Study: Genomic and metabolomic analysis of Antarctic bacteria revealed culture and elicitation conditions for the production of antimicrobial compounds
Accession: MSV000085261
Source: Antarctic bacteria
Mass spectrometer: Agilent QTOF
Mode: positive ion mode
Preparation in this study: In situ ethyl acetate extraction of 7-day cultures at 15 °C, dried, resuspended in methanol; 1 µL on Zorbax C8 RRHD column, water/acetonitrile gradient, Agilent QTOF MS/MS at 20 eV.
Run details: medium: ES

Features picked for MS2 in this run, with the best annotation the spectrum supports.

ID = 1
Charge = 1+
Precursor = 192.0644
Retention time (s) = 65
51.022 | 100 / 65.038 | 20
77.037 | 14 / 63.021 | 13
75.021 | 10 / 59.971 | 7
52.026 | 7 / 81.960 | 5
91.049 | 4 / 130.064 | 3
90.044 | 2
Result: The ion is C10H10NO3+.
Annotated peaks: 51.022: C4H3+ | 63.021: C5H3+ | 65.038: C5H5+ | 77.037: C6H5+

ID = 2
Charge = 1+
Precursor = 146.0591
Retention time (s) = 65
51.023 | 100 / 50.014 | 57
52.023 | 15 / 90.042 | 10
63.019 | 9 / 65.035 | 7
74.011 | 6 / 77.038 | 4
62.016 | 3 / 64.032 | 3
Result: The ion is C9H8NO+.
Annotated peaks: 51.023: C4H3+

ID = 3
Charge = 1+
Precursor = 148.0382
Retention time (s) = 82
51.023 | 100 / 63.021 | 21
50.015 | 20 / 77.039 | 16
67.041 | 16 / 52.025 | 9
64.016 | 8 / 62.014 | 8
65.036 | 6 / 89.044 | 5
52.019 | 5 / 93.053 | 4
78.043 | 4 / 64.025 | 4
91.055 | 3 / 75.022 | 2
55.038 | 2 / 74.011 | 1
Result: The ion is C8H6NO2+.
Annotated peaks: 51.023: C4H3+ | 63.021: C5H3+ | 77.039: C6H5+

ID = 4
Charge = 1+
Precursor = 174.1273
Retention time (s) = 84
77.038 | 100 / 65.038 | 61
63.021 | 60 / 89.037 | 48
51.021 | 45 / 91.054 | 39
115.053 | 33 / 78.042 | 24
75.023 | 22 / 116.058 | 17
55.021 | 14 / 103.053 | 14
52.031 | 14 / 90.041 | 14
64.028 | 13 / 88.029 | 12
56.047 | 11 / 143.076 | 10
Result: The ion is C12H16N+.
Annotated peaks: 51.021: C4H3+ | 65.038: C5H5+ | 77.038: C6H5+ | 89.037: C7H5+ | 91.054: C7H7+ | 103.053: C8H7+ | 115.053: C9H7+

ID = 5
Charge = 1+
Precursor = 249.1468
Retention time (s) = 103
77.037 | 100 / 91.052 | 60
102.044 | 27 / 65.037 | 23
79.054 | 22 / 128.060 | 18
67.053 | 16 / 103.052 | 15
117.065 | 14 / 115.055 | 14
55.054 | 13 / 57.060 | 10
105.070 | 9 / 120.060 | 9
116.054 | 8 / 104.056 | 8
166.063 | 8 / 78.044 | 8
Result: C15H21O3+; most likely C15H20O3 as [M+H]+. No structure assigned.
Annotated peaks: 55.054: C4H7+ | 65.037: C5H5+ | 67.053: C5H7+ | 77.037: C6H5+ | 79.054: C6H7+ | 105.070: C8H9+ | 115.055: C9H7+
